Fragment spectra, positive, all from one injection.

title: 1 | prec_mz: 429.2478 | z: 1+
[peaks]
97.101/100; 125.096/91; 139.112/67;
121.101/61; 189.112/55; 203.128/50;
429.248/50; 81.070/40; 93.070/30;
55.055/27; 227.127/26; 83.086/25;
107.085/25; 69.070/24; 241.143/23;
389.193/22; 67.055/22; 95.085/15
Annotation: The ion is C22H37O8+. Estimated probability 0.98. tR 4.9 min.
Peak formulas, by exact mass: 429.248 = C22H37O8+ precursor | 241.143 = C13H21O4+ | 227.127 = C12H19O4+ | 203.128 = C10H19O4+ | 189.112 = C9H17O4+ | 139.112 = C9H15O+ | 125.096 = C8H13O+ | 121.101 = C9H13+ | 107.085 = C8H11+ | 97.101 = C7H13+ | 95.085 = C7H11+ | 93.070 = C7H9+ | 83.086 = C6H11+ | 81.070 = C6H9+ | 69.070 = C5H9+ | 67.055 = C5H7+ | 55.055 = C4H7+

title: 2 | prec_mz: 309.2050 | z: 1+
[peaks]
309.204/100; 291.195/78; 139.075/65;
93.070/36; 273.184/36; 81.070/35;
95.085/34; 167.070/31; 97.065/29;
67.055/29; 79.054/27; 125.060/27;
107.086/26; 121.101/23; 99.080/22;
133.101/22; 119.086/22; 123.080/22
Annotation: No annotation. tR 4.9 min.

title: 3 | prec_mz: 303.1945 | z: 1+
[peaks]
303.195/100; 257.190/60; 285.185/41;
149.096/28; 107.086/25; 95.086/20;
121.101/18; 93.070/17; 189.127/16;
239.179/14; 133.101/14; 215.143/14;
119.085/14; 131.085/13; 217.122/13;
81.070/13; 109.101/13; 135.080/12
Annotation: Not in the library, but it fragments like pinusolidic acid (C=C1CCC2C(C)(C(=O)O)CCCC2(C)C1CCC1=CCOC1=O) offset by -30.0106 = -CH2O. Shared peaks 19, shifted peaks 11. Likely C19H26O3, observed as [M+H]+. The formula is firmer than the structure. tR 5.0 min.
Peak formulas, by exact mass: 303.195 = C19H27O3+ precursor | 285.185 = C19H25O2+ | 257.190 = C18H25O+ | 239.179 = C18H23+ | 217.122 = C14H17O2+ | 189.127 = C13H17O+ | 149.096 = C10H13O+ | 133.101 = C10H13+ | 131.085 = C10H11+ | 121.101 = C9H13+ | 119.085 = C9H11+ | 109.101 = C8H13+ | 107.086 = C8H11+ | 95.086 = C7H11+ | 93.070 = C7H9+ | 81.070 = C6H9+

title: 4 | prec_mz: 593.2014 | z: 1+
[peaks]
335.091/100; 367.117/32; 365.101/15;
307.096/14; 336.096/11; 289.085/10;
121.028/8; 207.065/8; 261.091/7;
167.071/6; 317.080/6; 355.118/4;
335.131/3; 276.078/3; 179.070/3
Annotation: Not annotated. tR 5.0 min.

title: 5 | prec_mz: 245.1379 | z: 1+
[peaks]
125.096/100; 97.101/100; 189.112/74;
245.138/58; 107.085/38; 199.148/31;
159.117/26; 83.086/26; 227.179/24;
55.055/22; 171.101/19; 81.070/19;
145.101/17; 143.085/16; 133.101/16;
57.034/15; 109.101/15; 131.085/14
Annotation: The ion is C12H21O5+. Estimated probability 1.00. tR 5.0 min.
Peak formulas, by exact mass: 245.138 = C12H21O5+ precursor | 189.112 = C9H17O4+ | 171.101 = C9H15O3+ | 145.101 = C11H13+ | 143.085 = C11H11+ | 133.101 = C10H13+ | 131.085 = C10H11+ | 125.096 = C8H13O+ | 109.101 = C8H13+ | 107.085 = C8H11+ | 97.101 = C7H13+ | 83.086 = C6H11+ | 81.070 = C6H9+ | 57.034 = C3H5O+ | 55.055 = C4H7+

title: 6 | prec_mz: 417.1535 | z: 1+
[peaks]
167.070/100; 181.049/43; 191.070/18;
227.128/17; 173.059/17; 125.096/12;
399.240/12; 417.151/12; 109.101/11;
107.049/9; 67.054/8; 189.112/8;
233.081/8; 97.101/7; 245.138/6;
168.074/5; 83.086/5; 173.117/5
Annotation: The ion is C22H25O8+. Likely class: Furanoid lignans. Estimated probability 0.98. tR 5.0 min.
Peak formulas, by exact mass: 417.151 = C22H25O8+ precursor | 233.081 = C13H13O4+ | 227.128 = C12H19O4+ | 191.070 = C11H11O3+ | 189.112 = C9H17O4+ | 181.049 = C9H9O4+ | 173.117 = C9H17O3+ | 173.059 = C11H9O2+ | 167.070 = C9H11O3+ | 125.096 = C8H13O+ | 109.101 = C8H13+ | 107.049 = C7H7O+ | 97.101 = C7H13+ | 83.086 = C6H11+ | 67.054 = C5H7+

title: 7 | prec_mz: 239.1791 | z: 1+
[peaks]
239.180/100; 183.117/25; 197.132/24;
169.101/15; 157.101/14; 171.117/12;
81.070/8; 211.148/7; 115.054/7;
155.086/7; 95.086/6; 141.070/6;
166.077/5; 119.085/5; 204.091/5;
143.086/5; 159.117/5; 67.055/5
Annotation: The ion is C18H23+. Estimated probability 0.98. tR 5.0 min.
Peak formulas, by exact mass: 239.180 = C18H23+ precursor | 211.148 = C16H19+ | 197.132 = C15H17+ | 183.117 = C14H15+ | 171.117 = C13H15+ | 169.101 = C13H13+ | 159.117 = C12H15+ | 157.101 = C12H13+ | 155.086 = C12H11+ | 143.086 = C11H11+ | 141.070 = C11H9+ | 119.085 = C9H11+ | 115.054 = C9H7+ | 95.086 = C7H11+ | 81.070 = C6H9+ | 67.055 = C5H7+

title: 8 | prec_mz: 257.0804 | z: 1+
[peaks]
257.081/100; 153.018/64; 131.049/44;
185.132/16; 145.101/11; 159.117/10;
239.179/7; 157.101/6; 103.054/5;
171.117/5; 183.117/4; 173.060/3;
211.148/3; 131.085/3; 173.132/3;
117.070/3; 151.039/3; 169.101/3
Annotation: Ion C15H13O4+, likely [M+H]+ of C15H12O4; structure open. Estimated probability 0.98. tR 5.0 min.
Peak formulas, by exact mass: 257.081 = C15H13O4+ precursor | 173.060 = C11H9O2+ | 169.101 = C13H13+ | 157.101 = C12H13+ | 153.018 = C7H5O4+ | 151.039 = C8H7O3+ | 131.049 = C9H7O+ | 117.070 = C9H9+ | 103.054 = C8H7+
Possible structures for C15H12O4 [M+H]+ (probability): Pinocembrin, O=C1CC(c2ccccc2)Oc2cc(O)cc(O)c21: 0.49 | Pinocembrin chalcone, O=C(C=Cc1ccccc1)c1c(O)cc(O)cc1O: 0.08 | not listed: 0.43

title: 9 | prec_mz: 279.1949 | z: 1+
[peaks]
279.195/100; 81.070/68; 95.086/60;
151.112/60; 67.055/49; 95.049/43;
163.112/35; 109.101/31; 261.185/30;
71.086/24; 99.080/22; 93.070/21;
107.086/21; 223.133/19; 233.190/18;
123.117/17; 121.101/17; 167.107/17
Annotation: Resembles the [M+H]+ spectrum of FA 18:3;O (m/z 295.2268); the precursor differs by -CH4. (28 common, 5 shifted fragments) Formula C17H26O3, [M+H]+. The link is tentative. tR 5.1 min.
Peak formulas, by exact mass: 279.195 = C17H27O3+ precursor | 261.185 = C17H25O2+ | 163.112 = C11H15O+ | 151.112 = C10H15O+ | 123.117 = C9H15+ | 121.101 = C9H13+ | 109.101 = C8H13+ | 107.086 = C8H11+ | 99.080 = C6H11O+ | 95.086 = C7H11+ | 95.049 = C6H7O+ | 93.070 = C7H9+ | 81.070 = C6H9+ | 71.086 = C5H11+ | 67.055 = C5H7+

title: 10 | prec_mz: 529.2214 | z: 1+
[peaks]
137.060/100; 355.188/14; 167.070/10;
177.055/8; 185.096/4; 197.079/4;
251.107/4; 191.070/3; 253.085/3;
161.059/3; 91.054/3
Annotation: Unassigned. tR 5.1 min.

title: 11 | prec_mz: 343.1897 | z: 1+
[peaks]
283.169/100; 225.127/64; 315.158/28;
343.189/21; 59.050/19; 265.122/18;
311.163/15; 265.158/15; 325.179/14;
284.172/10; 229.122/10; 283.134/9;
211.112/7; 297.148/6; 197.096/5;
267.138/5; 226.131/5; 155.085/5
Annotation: The ion is C21H27O4+. Likely class: Prenol lipids. Estimated probability 1.00. tR 5.1 min.
Peak formulas, by exact mass: 343.189 = C21H27O4+ precursor | 325.179 = C21H25O3+ | 315.158 = C19H23O4+ | 297.148 = C19H21O3+ | 283.169 = C19H23O2+ | 267.138 = C18H19O2+ | 265.158 = C19H21O+ | 265.122 = C18H17O2+ | 229.122 = C15H17O2+ | 225.127 = C16H17O+ | 211.112 = C15H15O+ | 197.096 = C14H13O+ | 155.085 = C12H11+ | 59.050 = C3H7O+

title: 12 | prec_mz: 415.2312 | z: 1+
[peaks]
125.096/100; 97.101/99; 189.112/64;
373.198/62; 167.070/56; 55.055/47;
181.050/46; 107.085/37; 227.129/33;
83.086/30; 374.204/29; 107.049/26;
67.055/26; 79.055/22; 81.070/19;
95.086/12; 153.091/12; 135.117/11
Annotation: The ion is C21H35O8+. Estimated probability 0.94. tR 5.1 min.
Peak formulas, by exact mass: 189.112 = C9H17O4+ | 181.050 = C9H9O4+ | 167.070 = C9H11O3+ | 153.091 = C9H13O2+ | 135.117 = C10H15+ | 125.096 = C8H13O+ | 107.085 = C8H11+ | 107.049 = C7H7O+ | 97.101 = C7H13+ | 95.086 = C7H11+ | 83.086 = C6H11+ | 81.070 = C6H9+ | 79.055 = C6H7+ | 67.055 = C5H7+ | 55.055 = C4H7+

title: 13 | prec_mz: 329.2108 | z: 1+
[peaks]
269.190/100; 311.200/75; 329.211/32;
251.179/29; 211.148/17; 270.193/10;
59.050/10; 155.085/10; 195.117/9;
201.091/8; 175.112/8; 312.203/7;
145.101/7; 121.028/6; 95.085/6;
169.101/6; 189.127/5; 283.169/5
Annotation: Level 3: related to the [M+H-H2O]+ ion of 9-hydroxy-7-(2-hydroxypropan-2-yl)-1,4a-dimethyl-2,3,4,9,10,10a-hexahydrophenanthrene-1-carboxylic acid, CC(C)(O)c1ccc2c(c1)C(O)CC1C(C)(C(=O)O)CCCC21C, with +CH2 (+14.0157 Da). (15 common, 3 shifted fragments) Ion formula C21H29O3+. Reads as one more CH2 (methylated form or homolog). The link is tentative. tR 5.1 min.
Peak formulas, by exact mass: 329.211 = C21H29O3+ precursor | 311.200 = C21H27O2+ | 269.190 = C19H25O+ | 251.179 = C19H23+ | 211.148 = C16H19+ | 195.117 = C15H15+ | 189.127 = C13H17O+ | 175.112 = C12H15O+ | 169.101 = C13H13+ | 155.085 = C12H11+ | 145.101 = C11H13+ | 95.085 = C7H11+ | 59.050 = C3H7O+

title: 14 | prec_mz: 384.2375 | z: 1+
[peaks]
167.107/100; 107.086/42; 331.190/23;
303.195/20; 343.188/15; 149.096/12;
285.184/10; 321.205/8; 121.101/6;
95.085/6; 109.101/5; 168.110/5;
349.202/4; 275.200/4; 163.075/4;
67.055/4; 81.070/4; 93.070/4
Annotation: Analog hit: 9-hydroxy-7-(2-hydroxypropan-2-yl)-1,4a-dimethyl-2,3,4,9,10,10a-hexahydrophenanthrene-1-carboxylic acid | CC(C)(O)c1ccc2c(c1)C(O)CC1C(C)(C(=O)O)CCCC21C | [M+NH4]+ | delta +34.0055 | +H2O2. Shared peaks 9, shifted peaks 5. That gives C20H30O6 ([M+NH4]+). Treat the relationship as a lead only. tR 5.1 min.
Peak formulas, by exact mass: 331.190 = C20H27O4+ | 321.205 = C19H29O4+ | 303.195 = C19H27O3+ | 285.184 = C19H25O2+ | 275.200 = C18H27O2+ | 167.107 = C10H15O2+ | 149.096 = C10H13O+ | 121.101 = C9H13+ | 109.101 = C8H13+ | 107.086 = C8H11+ | 95.085 = C7H11+ | 93.070 = C7H9+

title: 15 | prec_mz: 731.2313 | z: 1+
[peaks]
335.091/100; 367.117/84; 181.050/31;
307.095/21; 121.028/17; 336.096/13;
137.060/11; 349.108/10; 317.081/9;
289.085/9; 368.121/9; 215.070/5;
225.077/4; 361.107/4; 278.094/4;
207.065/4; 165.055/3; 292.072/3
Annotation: Not annotated. tR 5.1 min.

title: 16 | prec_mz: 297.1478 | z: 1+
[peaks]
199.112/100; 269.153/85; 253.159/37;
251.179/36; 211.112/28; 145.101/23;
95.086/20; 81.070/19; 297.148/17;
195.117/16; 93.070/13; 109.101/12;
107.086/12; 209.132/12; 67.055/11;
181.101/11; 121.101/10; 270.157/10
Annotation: The ion is C19H21O3+. Estimated probability 1.00. tR 5.1 min.
Peak formulas, by exact mass: 297.148 = C19H21O3+ precursor | 269.153 = C18H21O2+ | 253.159 = C18H21O+ | 211.112 = C15H15O+ | 209.132 = C16H17+ | 199.112 = C14H15O+ | 195.117 = C15H15+ | 181.101 = C14H13+ | 145.101 = C11H13+ | 121.101 = C9H13+ | 109.101 = C8H13+ | 107.086 = C8H11+ | 95.086 = C7H11+ | 93.070 = C7H9+ | 81.070 = C6H9+ | 67.055 = C5H7+

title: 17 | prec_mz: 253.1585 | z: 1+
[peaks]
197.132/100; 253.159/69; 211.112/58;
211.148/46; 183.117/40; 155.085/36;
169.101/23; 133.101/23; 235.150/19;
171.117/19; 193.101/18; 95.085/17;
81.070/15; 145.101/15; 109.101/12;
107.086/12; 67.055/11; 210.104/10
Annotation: The ion is C18H21O+. Estimated probability 1.00. Possibly an in-source product of scan 16. tR 5.1 min.
Peak formulas, by exact mass: 253.159 = C18H21O+ precursor | 211.148 = C16H19+ | 211.112 = C15H15O+ | 210.104 = C15H14O+• | 197.132 = C15H17+ | 193.101 = C15H13+ | 183.117 = C14H15+ | 171.117 = C13H15+ | 169.101 = C13H13+ | 155.085 = C12H11+ | 145.101 = C11H13+ | 133.101 = C10H13+ | 109.101 = C8H13+ | 107.086 = C8H11+ | 95.085 = C7H11+ | 81.070 = C6H9+ | 67.055 = C5H7+

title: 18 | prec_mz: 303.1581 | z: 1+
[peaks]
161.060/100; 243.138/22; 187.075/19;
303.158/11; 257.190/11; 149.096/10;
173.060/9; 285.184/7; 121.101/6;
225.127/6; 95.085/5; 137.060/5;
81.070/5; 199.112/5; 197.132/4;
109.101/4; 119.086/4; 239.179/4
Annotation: The ion is C18H23O4+. Estimated probability 0.99. tR 5.1 min.
Peak formulas, by exact mass: 303.158 = C18H23O4+ precursor | 243.138 = C16H19O2+ | 225.127 = C16H17O+ | 199.112 = C14H15O+ | 197.132 = C15H17+ | 187.075 = C12H11O2+ | 173.060 = C11H9O2+ | 161.060 = C10H9O2+ | 149.096 = C10H13O+ | 137.060 = C8H9O2+ | 121.101 = C9H13+ | 119.086 = C9H11+ | 109.101 = C8H13+ | 95.085 = C7H11+ | 81.070 = C6H9+

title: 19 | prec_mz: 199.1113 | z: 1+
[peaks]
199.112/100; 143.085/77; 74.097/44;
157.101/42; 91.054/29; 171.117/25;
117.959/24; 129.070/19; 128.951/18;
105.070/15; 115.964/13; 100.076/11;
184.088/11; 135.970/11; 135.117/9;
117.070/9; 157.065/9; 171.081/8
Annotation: The ion is C14H15O+. Estimated probability 0.99. tR 5.1 min.
Peak formulas, by exact mass: 199.112 = C14H15O+ precursor | 184.088 = C13H12O+• | 171.117 = C13H15+ | 171.081 = C12H11O+ | 157.101 = C12H13+ | 157.065 = C11H9O+ | 143.085 = C11H11+ | 129.070 = C10H9+ | 117.070 = C9H9+ | 105.070 = C8H9+ | 91.054 = C7H7+

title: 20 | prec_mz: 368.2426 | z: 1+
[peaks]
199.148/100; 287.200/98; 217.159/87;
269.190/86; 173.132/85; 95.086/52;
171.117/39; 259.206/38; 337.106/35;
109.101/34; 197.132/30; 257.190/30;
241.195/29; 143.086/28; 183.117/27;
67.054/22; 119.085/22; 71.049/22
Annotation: Ion C20H34NO5+, likely [M+NH4]+ of C20H30O5; structure open. Estimated probability 0.98. tR 5.2 min.
Peak formulas, by exact mass: 287.200 = C19H27O2+ | 269.190 = C19H25O+ | 259.206 = C18H27O+ | 257.190 = C18H25O+ | 241.195 = C18H25+ | 217.159 = C15H21O+ | 199.148 = C15H19+ | 197.132 = C15H17+ | 183.117 = C14H15+ | 173.132 = C13H17+ | 171.117 = C13H15+ | 143.086 = C11H11+ | 119.085 = C9H11+ | 109.101 = C8H13+ | 95.086 = C7H11+ | 71.049 = C4H7O+ | 67.054 = C5H7+

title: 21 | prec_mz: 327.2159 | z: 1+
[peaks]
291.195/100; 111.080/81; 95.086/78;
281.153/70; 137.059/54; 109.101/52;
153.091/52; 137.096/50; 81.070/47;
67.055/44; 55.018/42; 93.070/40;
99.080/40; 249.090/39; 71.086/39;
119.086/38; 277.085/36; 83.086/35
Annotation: The ion is C18H31O5+. Estimated probability 1.00. tR 5.2 min.
Peak formulas, by exact mass: 291.195 = C18H27O3+ | 153.091 = C9H13O2+ | 137.096 = C9H13O+ | 137.059 = C8H9O2+ | 119.086 = C9H11+ | 111.080 = C7H11O+ | 109.101 = C8H13+ | 99.080 = C6H11O+ | 95.086 = C7H11+ | 93.070 = C7H9+ | 83.086 = C6H11+ | 81.070 = C6H9+ | 71.086 = C5H11+ | 67.055 = C5H7+ | 55.018 = C3H3O+

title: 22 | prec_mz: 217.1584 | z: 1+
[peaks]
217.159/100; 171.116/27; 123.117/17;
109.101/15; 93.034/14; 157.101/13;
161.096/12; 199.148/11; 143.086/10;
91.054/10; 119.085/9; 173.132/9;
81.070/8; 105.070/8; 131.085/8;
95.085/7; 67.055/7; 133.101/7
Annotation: The ion is C15H21O+. Estimated probability 1.00. Possibly an in-source product of scan 20. tR 5.2 min.
Peak formulas, by exact mass: 217.159 = C15H21O+ precursor | 199.148 = C15H19+ | 173.132 = C13H17+ | 171.116 = C13H15+ | 161.096 = C11H13O+ | 157.101 = C12H13+ | 143.086 = C11H11+ | 133.101 = C10H13+ | 131.085 = C10H11+ | 123.117 = C9H15+ | 119.085 = C9H11+ | 109.101 = C8H13+ | 105.070 = C8H9+ | 95.085 = C7H11+ | 93.034 = C6H5O+ | 91.054 = C7H7+ | 81.070 = C6H9+ | 67.055 = C5H7+

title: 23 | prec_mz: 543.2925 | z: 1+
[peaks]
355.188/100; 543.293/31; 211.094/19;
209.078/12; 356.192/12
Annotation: Ion C29H44NaO8+, likely [M+Na]+ of C29H44O8; structure open. Estimated probability 0.98. tR 5.2 min.
Peak formulas, by exact mass: 543.293 = C29H44NaO8+ precursor | 355.188 = C20H28NaO4+ | 211.094 = C9H16NaO4+ | 209.078 = C9H14NaO4+

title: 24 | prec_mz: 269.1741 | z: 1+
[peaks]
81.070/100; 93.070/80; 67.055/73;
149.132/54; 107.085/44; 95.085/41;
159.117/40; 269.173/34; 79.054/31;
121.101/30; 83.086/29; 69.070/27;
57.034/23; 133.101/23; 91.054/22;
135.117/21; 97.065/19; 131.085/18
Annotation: The ion is C15H25O4+. Estimated probability 1.00. tR 5.3 min.
Peak formulas, by exact mass: 269.173 = C15H25O4+ precursor | 159.117 = C12H15+ | 149.132 = C11H17+ | 135.117 = C10H15+ | 133.101 = C10H13+ | 131.085 = C10H11+ | 121.101 = C9H13+ | 107.085 = C8H11+ | 97.065 = C6H9O+ | 95.085 = C7H11+ | 93.070 = C7H9+ | 91.054 = C7H7+ | 83.086 = C6H11+ | 81.070 = C6H9+ | 79.054 = C6H7+ | 69.070 = C5H9+ | 67.055 = C5H7+ | 57.034 = C3H5O+

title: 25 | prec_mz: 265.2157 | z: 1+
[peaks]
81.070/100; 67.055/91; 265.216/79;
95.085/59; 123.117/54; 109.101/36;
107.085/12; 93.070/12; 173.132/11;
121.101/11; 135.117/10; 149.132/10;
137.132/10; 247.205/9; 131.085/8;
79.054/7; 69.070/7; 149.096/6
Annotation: The ion is C17H29O2+. Estimated probability 1.00. tR 5.3 min.
Peak formulas, by exact mass: 265.216 = C17H29O2+ precursor | 247.205 = C17H27O+ | 149.132 = C11H17+ | 149.096 = C10H13O+ | 137.132 = C10H17+ | 135.117 = C10H15+ | 131.085 = C10H11+ | 123.117 = C9H15+ | 121.101 = C9H13+ | 109.101 = C8H13+ | 107.085 = C8H11+ | 95.085 = C7H11+ | 93.070 = C7H9+ | 81.070 = C6H9+ | 79.054 = C6H7+ | 69.070 = C5H9+ | 67.055 = C5H7+

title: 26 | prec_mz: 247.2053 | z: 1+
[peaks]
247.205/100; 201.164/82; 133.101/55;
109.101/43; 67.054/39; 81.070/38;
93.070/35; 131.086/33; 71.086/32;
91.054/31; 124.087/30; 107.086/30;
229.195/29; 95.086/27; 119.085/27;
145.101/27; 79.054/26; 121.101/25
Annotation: The ion is C17H27O+. Estimated probability 1.00. tR 5.3 min.
Peak formulas, by exact mass: 247.205 = C17H27O+ precursor | 229.195 = C17H25+ | 201.164 = C15H21+ | 145.101 = C11H13+ | 133.101 = C10H13+ | 131.086 = C10H11+ | 121.101 = C9H13+ | 119.085 = C9H11+ | 109.101 = C8H13+ | 107.086 = C8H11+ | 95.086 = C7H11+ | 93.070 = C7H9+ | 91.054 = C7H7+ | 81.070 = C6H9+ | 79.054 = C6H7+ | 71.086 = C5H11+ | 67.054 = C5H7+

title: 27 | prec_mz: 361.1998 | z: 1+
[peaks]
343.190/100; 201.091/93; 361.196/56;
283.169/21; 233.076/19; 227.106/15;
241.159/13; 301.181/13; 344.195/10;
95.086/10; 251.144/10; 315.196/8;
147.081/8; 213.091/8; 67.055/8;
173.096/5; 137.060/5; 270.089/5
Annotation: No confident match or formula. tR 5.3 min.

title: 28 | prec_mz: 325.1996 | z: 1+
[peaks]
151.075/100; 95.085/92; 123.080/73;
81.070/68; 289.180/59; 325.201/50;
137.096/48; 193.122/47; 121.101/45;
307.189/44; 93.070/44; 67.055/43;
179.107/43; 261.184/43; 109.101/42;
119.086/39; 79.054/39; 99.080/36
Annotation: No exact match. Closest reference: FA 18:2;O3 ([M+H-2H2O]+ 293.2111), shifted by +31.9898 (+O2). (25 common, 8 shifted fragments) Ion formula C18H29O5+. The formula is firmer than the structure. tR 5.3 min.
Peak formulas, by exact mass: 325.201 = C18H29O5+ precursor | 307.189 = C18H27O4+ | 289.180 = C18H25O3+ | 261.184 = C17H25O2+ | 193.122 = C12H17O2+ | 179.107 = C11H15O2+ | 151.075 = C9H11O2+ | 137.096 = C9H13O+ | 123.080 = C8H11O+ | 121.101 = C9H13+ | 119.086 = C9H11+ | 109.101 = C8H13+ | 95.085 = C7H11+ | 93.070 = C7H9+ | 81.070 = C6H9+ | 79.054 = C6H7+ | 67.055 = C5H7+

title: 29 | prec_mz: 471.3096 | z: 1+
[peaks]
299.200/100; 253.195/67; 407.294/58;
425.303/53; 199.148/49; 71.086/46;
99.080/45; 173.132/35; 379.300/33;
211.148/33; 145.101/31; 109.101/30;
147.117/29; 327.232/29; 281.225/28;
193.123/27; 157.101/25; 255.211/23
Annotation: The ion is C29H43O5+. Estimated probability 0.99. tR 5.4 min.
Peak formulas, by exact mass: 425.303 = C28H41O3+ | 407.294 = C28H39O2+ | 379.300 = C27H39O+ | 327.232 = C22H31O2+ | 299.200 = C20H27O2+ | 255.211 = C19H27+ | 253.195 = C19H25+ | 211.148 = C16H19+ | 199.148 = C15H19+ | 193.123 = C12H17O2+ | 173.132 = C13H17+ | 157.101 = C12H13+ | 147.117 = C11H15+ | 145.101 = C11H13+ | 109.101 = C8H13+ | 99.080 = C6H11O+ | 71.086 = C5H11+

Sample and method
Acquired on: Q Exactive
Preparation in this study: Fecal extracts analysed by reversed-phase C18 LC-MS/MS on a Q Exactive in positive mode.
Sample: run type: medium control
Data set: ONR Primary - Rat - fecal
MassIVE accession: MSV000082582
